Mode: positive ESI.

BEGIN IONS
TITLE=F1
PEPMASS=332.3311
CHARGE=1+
57.071 6
58.066 99 C3H8N+
91.055 302 C7H7+
96.880 25
137.060 18
240.268 183 C16H34N+
285.853 60
291.867 6
303.864 24
308.869 72
308.898 23
309.868 7
332.331 999 C23H42N+ precursor
END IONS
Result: Benzyl-dimethyl-tetradecylammonium, CCCCCCCCCCCCCC[N+](C)(C)Cc1ccccc1 or a close isomer (C23H42N, [M]+). Likely class: Benzene and substituted derivatives. Confidence 0.92. RT 546 s.
Possible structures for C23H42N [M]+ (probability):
- Benzyl-dimethyl-tetradecylammonium, CCCCCCCCCCCCCC[N+](C)(C)Cc1ccccc1 (46%)
- something else (54%)

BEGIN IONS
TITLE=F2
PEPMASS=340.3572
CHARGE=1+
71.086 92 C5H11+
81.070 28 C6H9+
85.065 19
96.081 32 C6H10N+
99.081 101 C6H11O+
114.092 46 C6H12NO+
136.039 12
154.050 46
155.143 518 C10H19O+
168.066 67
186.222 49 C12H28N+
209.165 69
227.175 41
322.249 134
340.357 999 C22H46NO+ precursor
END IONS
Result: The ion is C22H46NO+. Confidence 0.96. RT 517 s.

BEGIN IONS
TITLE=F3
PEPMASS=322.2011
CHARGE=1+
123.117 137 C9H15+
133.101 28
137.060 999 C8H9O2+
151.112 55 C10H15O+
169.122 46 C10H17O2+
186.149 244 C10H20NO2+
187.133 104 C10H19O3+
END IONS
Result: Ion C18H28NO4+, likely [M+H]+ of C18H27NO4; structure open. Confidence 0.97. RT 367 s.
Possible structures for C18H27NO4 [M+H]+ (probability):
- COc1cc(CNC(=O)CCCCC=CC(C)CO)ccc1O (8%)
- COc1cc(CNC(=O)CCCCCCCC(C)=O)ccc1O (in silico) (7%)
- COc1cc(CNC(=O)CCCCC2OC2C(C)C)ccc1O (5%)
- something else (80%)

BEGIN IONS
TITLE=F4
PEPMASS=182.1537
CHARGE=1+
58.029 61 C2H4NO+
69.071 215 C5H9+
81.070 37 C6H9+
83.086 29 C6H11+
100.076 33 C5H10NO+
105.070 34 C8H9+
107.086 61 C8H11+
109.101 221 C8H13+
114.092 110 C6H12NO+
123.117 42 C9H15+
126.091 103 C7H12NO+
133.101 216 C10H13+
135.117 74 C10H15+
138.128 43 C9H16N+
147.117 28 C11H15+
151.112 99 C10H15O+
153.127 86 C10H17O+
182.154 999 C11H20NO+ precursor
END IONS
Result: The ion is C11H20NO+. Confidence 0.99. RT 508 s.

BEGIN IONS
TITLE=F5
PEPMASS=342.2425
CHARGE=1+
67.879 497
85.029 113 C4H5O2+
91.058 52
93.070 56 C7H9+
95.086 57 C7H11+
96.881 171
105.070 65 C8H9+
107.086 144 C8H11+
121.101 999 C9H13+
123.117 65 C9H15+
133.101 188 C10H13+
135.117 175 C10H15+
147.117 121 C11H15+
149.132 61 C11H17+
161.132 56 C12H17+
193.122 66 C12H17O2+
255.210 333
301.216 275 C20H29O2+
END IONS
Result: The ion is C22H32NO2+. Confidence 0.97. RT 348 s.

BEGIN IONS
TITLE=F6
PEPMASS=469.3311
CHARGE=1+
95.086 43 C7H11+
107.086 70 C8H11+
119.086 40 C9H11+
121.101 58 C9H13+
123.117 57 C9H15+
135.117 90 C10H15+
149.132 97 C11H17+
173.132 80 C13H17+
175.148 215 C13H19+
187.148 105 C14H19+
189.164 100 C14H21+
215.143 51 C15H19O+
217.159 83 C15H21O+
233.153 119
237.148 51
433.309 66
451.321 125 C30H43O3+
469.331 999 C30H45O4+ precursor
END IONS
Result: Level 3: related to the [M+H]+ ion of a known compound, C=C(C)C1CCC2(C(=O)O)CCC3(C)C(CCC4C5(C)CCC(=O)C(C)(C)C5C(O)CC43C)C12, with -H2 (-2.0157 Da). Formula C30H44O4, [M+H]+. The link is tentative. RT 374 s.

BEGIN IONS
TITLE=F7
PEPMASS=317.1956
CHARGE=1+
55.055 178 C4H7+
69.071 201 C5H9+
81.070 102 C6H9+
83.050 194 C5H7O+
93.070 44 C7H9+
95.086 105 C7H11+
96.880 158
97.065 134 C6H9O+
101.060 977 C5H9O2+
107.086 99 C8H11+
111.044 999
129.055 903 C6H9O3+
135.117 532 C10H15+
147.065 763 C6H11O4+
153.127 829 C10H17O+
171.138 545
281.174 195
299.185 154
END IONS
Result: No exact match. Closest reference: 3-hydroxydecanoyl glutamic acid, CCCCCCCC(O)CC(=O)NC(CCC(=O)O)C(=O)O ([M+H]+ 318.1911), shifted by -0.9952 (+CH -N). So [M+H]+ of C16H28O6. The scaffold is a hypothesis. RT 453 s.

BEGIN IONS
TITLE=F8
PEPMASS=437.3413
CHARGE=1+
81.070 70 C6H9+
95.086 189 C7H11+
109.101 125 C8H13+
121.101 89 C9H13+
123.117 119 C9H15+
145.101 72 C11H13+
163.148 187 C12H19+
189.164 106 C14H21+
191.179 143 C14H23+
201.164 97 C15H21+
215.179 69 C16H23+
255.210 100 C19H27+
268.021 71
269.226 81
285.185 256 C19H25O2+
313.216 86 C21H29O2+
339.231 69
437.341 999 C30H45O2+ precursor
END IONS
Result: The ion is C30H45O2+. Likely class: Prenol lipids. Confidence 1.00. RT 475 s.

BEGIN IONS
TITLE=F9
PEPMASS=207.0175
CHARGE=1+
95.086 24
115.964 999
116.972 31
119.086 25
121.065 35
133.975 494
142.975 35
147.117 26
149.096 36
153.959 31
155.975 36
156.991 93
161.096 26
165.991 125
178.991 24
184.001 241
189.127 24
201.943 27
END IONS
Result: No annotation. RT 526 s.

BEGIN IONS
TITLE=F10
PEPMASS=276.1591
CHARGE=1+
95.086 98 C7H11+
123.081 145 C8H11O+
137.060 999 C8H9O2+
140.107 130 C8H14NO+
208.883 36
226.893 72
252.873 48
END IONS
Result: Ion C16H22NO3+, likely [M+H]+ of C16H21NO3; structure open. Confidence 0.96. RT 431 s.

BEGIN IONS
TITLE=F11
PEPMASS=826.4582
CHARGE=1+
81.070 125 C6H9+
95.086 269 C7H11+
107.086 113 C8H11+
109.101 125 C8H13+
121.101 119 C9H13+
135.117 121 C10H15+
137.132 183 C10H17+
141.018 376 C6H5O4+
159.029 158 C6H7O5+
177.164 332 C13H21+
189.164 237 C14H21+
191.179 684 C14H23+
203.179 281 C15H23+
235.169 270 C15H23O2+
261.185 135 C17H25O2+
289.216 143
301.216 96
439.357 999 C30H47O2+
END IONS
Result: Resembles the [M+NH4]+ spectrum of Zingibroside R1 (CC1(C)CCC2(C(=O)O)CCC3(C)C(=CCC4C5(C)CCC(OC6OC(C(=O)O)C(O)C(O)C6OC6OC(CO)C(O)C(O)C6O)C(C)(C)C5CCC43C)C2C1, m/z 812.4791); the precursor differs by +O -H2. So [M+NH4]+ of C42H64O15. Reads as CH2 oxidized to a carbonyl. The formula is firmer than the structure. RT 489 s.

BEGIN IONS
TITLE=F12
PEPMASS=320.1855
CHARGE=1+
107.086 35
111.044 40
121.101 347 C9H13+
128.071 126 C6H10NO2+
137.060 999 C8H9O2+
149.096 49 C10H13O+
167.107 292 C10H15O2+
184.133 301 C10H18NO2+
END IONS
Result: The ion is C18H26NO4+. Likely class: Phenols. Confidence 1.00. RT 353 s.

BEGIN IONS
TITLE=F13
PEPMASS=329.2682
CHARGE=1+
57.034 422 C3H5O+
67.055 377 C5H7+
69.071 401 C5H9+
81.070 837 C6H9+
83.086 633 C6H11+
95.086 655 C7H11+
97.102 528 C7H13+
98.985 657
107.086 416 C8H11+
109.102 308 C8H13+
117.055 362 C5H9O3+
121.101 963 C9H13+
123.117 383 C9H15+
135.117 741 C10H15+
149.132 327 C11H17+
219.211 999 C16H27+
237.221 854 C16H29O+
311.258 536 C19H35O3+
END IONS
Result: [M+H]+ of MG 16:1, C19H36O4. Confidence 0.93. RT 563 s.

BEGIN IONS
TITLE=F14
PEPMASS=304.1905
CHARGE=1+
109.102 22
133.101 96 C10H13+
137.060 999 C8H9O2+
151.112 75 C10H15O+
168.138 219 C10H18NO+
180.138 23
208.883 102
226.893 188
280.868 84
END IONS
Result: The ion is C18H26NO3+. Likely class: Phenols. Confidence 1.00. RT 348 s.

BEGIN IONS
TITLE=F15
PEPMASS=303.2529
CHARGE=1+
57.034 97 C3H5O+
57.071 918 C4H9+
67.055 186 C5H7+
69.071 240 C5H9+
71.086 838 C5H11+
81.070 323 C6H9+
83.086 141 C6H11+
85.102 549 C6H13+
95.086 697 C7H11+
97.102 190 C7H13+
109.101 368 C8H13+
111.117 164 C8H15+
123.117 202 C9H15+
137.133 77 C10H17+
211.205 466 C14H27O+
226.894 109
229.216 108 C14H29O2+
285.242 999 C17H33O3+
END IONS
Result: C17H34O4, seen as [M+H]+: MG 14:0. RT 529 s.

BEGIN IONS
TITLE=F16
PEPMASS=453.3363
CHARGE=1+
81.070 44 C6H9+
95.086 89 C7H11+
107.086 86 C8H11+
119.086 49 C9H11+
121.101 79 C9H13+
123.117 85 C9H15+
135.117 52 C10H15+
147.117 40 C11H15+
149.132 101 C11H17+
161.132 47 C12H17+
173.133 44 C13H17+
175.148 60 C13H19+
189.164 120 C14H21+
201.164 40 C15H21+
241.195 42 C18H25+
407.331 110 C29H43O+
435.326 160 C30H43O2+
453.336 999 C30H45O3+ precursor
END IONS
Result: The ion is C30H45O3+. Confidence 1.00. RT 413 s.

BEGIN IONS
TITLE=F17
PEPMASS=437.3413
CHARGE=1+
95.086 258 C7H11+
107.086 134 C8H11+
109.102 121 C8H13+
121.101 170 C9H13+
147.117 125 C11H15+
161.133 111 C12H17+
163.148 410 C12H19+
175.148 119 C13H19+
189.164 145 C14H21+
201.164 112 C15H21+
215.179 164 C16H23+
241.195 129 C18H25+
243.210 130 C18H27+
255.210 332 C19H27+
269.226 123 C20H29+
285.185 110 C19H25O2+
414.123 103
437.341 999 C30H45O2+ precursor
END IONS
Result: The ion is C30H45O2+. Confidence 1.00. RT 523 s.

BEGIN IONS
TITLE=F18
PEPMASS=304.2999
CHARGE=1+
57.071 10
58.066 102 C3H8N+
71.086 7
91.055 340 C7H7+
137.060 26
152.070 127
208.883 34
212.237 213 C14H30N+
226.893 64
280.867 21
286.247 8
304.300 999 C21H38N+ precursor
END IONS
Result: Benzododecinium, CCCCCCCCCCCC[N+](C)(C)Cc1ccccc1 or a close isomer (C21H38N, [M]+). Confidence 0.92. RT 526 s.
Possible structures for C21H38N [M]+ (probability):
- Benzododecinium, CCCCCCCCCCCC[N+](C)(C)Cc1ccccc1 (46%)
- something else (54%)

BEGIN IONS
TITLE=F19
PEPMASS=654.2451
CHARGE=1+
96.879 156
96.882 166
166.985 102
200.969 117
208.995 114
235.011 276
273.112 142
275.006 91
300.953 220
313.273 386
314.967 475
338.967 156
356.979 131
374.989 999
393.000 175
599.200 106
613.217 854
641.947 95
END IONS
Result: Not annotated. RT 579 s.

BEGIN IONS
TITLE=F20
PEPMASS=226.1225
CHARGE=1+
91.055 999 C7H7+
148.076 97 C9H10NO+
181.101 101 C14H13+
226.122 267 C15H16NO+ precursor
END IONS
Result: The ion is C15H16NO+. Confidence 1.00. RT 487 s.

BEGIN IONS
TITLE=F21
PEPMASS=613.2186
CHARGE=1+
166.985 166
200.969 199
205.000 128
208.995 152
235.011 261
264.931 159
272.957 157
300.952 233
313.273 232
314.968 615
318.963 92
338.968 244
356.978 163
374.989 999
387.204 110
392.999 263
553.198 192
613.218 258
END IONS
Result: Not annotated. RT 580 s.

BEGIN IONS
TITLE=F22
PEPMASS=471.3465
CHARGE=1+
95.086 100 C7H11+
107.086 40 C8H11+
109.101 34 C8H13+
119.086 34 C9H11+
121.101 46 C9H13+
135.117 59 C10H15+
175.148 114 C13H19+
177.164 39 C13H21+
189.164 146 C14H21+
191.179 64 C14H23+
217.158 100 C15H21O+
235.169 287 C15H23O2+
271.205 48 C19H27O+
317.211 64 C20H29O3+
407.330 33
425.341 32
453.336 68 C30H45O3+
471.347 999 C30H47O4+ precursor
END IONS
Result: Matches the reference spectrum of enoxolone. Formula C30H46O4, ion [M+H]+, structure CC1(C(=O)O)CCC2(C)CCC3(C)C(=CC(=O)C4C5(C)CCC(O)C(C)(C)C5CCC43C)C2C1. Could also be CC1(C(=O)O)CCC2(C)CCC3(C)C(=C2C1)CC(=O)C1C2(C)CCC(O)C(C)(C)C2CCC13C. RT 451 s.

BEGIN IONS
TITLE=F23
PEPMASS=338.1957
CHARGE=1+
67.055 32
69.071 133 C5H9+
79.055 61 C6H7+
80.050 25
81.070 67 C6H9+
93.070 143 C7H9+
95.086 103 C7H11+
97.065 147 C6H9O+
107.086 156 C8H11+
108.045 535 C6H6NO+
109.101 27
135.117 532 C10H15+
140.070 28
153.127 163 C10H17O+
154.050 120 C7H8NO3+
168.065 221 C8H10NO3+
186.076 999 C8H12NO4+
338.196 317 C18H28NO5+ precursor
END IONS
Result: Ion C18H28NO5+, likely [M+H]+ of C18H27NO5; structure open. Confidence 0.72. RT 503 s.

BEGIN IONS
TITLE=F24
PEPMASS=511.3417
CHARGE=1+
69.040 78
95.086 77 C7H11+
107.086 82 C8H11+
119.086 61 C9H11+
121.101 91 C9H13+
123.117 66 C9H15+
133.101 47 C10H13+
135.117 82 C10H15+
149.132 155 C11H17+
173.132 60 C13H17+
175.148 61 C13H19+
187.148 53 C14H19+
189.163 88 C14H21+
217.159 48 C15H21O+
405.315 108 C29H41O+
433.309 58
451.320 119
511.341 999 C32H47O5+ precursor
END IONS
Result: The ion is C32H47O5+. Confidence 1.00. RT 368 s.

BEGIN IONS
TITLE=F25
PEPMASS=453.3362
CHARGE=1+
95.086 55 C7H11+
107.086 50 C8H11+
109.102 46 C8H13+
119.086 34 C9H11+
121.101 63 C9H13+
123.117 56 C9H15+
135.117 58 C10H15+
149.132 89 C11H17+
175.148 53 C13H19+
189.164 116 C14H21+
199.148 35 C15H19+
217.158 52 C15H21O+
219.174 58 C15H23O+
235.169 63 C15H23O2+
245.153 75 C16H21O2+
407.331 91 C29H43O+
435.326 156 C30H43O2+
453.336 999 C30H45O3+ precursor
END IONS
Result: The ion is C30H45O3+. Likely class: Prenol lipids. Confidence 1.00. RT 436 s.

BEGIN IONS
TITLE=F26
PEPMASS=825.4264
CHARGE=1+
85.029 273 C4H5O2+
95.086 202 C7H11+
109.101 110 C8H13+
135.117 126 C10H15+
141.018 999 C6H5O4+
149.132 158 C11H17+
159.029 319 C6H7O5+
177.039 81 C6H9O6+
189.164 337 C14H21+
201.164 98 C15H21+
203.179 148 C15H23+
207.174 89 C14H23O+
235.169 150 C15H23O2+
261.185 144 C17H25O2+
397.310 89 C27H41O2+
409.346 168 C29H45O+
437.341 493 C30H45O2+
455.352 302 C30H47O3+
END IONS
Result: Ion C42H65O16+, likely [M+H]+ of C42H64O16; structure open. Confidence 0.99. RT 465 s.

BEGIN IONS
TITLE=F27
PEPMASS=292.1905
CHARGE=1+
69.070 44 C5H9+
81.070 25
97.065 25
100.076 24
114.092 27
123.044 361 C7H7O2+
135.117 58 C10H15+
137.060 999 C8H9O2+
138.055 127 C7H8NO2+
139.112 30
152.070 84 C8H10NO2+
153.127 107 C10H17O+
156.138 99 C9H18NO+
168.138 54 C10H18NO+
170.154 184 C10H20NO+
182.154 32
292.190 76 C17H26NO3+ precursor
END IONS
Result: Ion C17H26NO3+, likely [M+H]+ of C17H25NO3; structure open. Confidence 0.89. RT 476 s.
Possible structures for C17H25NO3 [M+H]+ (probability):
- N-[(4-hydroxy-3-methoxyphenyl)methyl]non-6-enamide, CCC=CCCCCC(=O)NCc1ccc(O)c(OC)c1 (17%)
- Norcapsaicin, COc1cc(CNC(=O)CCCC=CC(C)C)ccc1O (6%)
- N-[(3,4-dihydroxyphenyl)methyl]-8-methylnon-6-enamide, CC(C)C=CCCCCC(=O)NCc1ccc(O)c(O)c1 (4%)
- something else (73%)

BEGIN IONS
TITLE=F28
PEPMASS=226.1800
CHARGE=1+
57.071 61 C4H9+
67.055 68 C5H7+
69.071 68 C5H9+
81.070 207 C6H9+
83.086 198 C6H11+
93.070 71 C7H9+
95.086 170 C7H11+
97.102 152 C7H13+
107.086 119 C8H11+
121.101 119 C9H13+
124.112 56 C8H14N+
163.148 290 C12H19+
173.132 86 C13H17+
180.175 546 C12H22N+
181.158 114 C12H21O+
198.185 116 C12H24NO+
208.170 51 C13H22NO+
226.180 999 C13H24NO2+ precursor
END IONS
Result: The ion is C13H24NO2+. Confidence 1.00. RT 386 s.

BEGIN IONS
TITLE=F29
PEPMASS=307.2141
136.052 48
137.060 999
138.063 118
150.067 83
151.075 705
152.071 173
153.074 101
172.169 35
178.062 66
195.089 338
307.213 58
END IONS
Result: Unknown. RT 536 s.

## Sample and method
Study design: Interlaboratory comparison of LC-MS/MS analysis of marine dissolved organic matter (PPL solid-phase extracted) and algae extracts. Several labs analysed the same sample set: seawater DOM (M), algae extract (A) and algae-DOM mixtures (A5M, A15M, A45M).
Run type: pooled QC
Method: laboratory 9
Title: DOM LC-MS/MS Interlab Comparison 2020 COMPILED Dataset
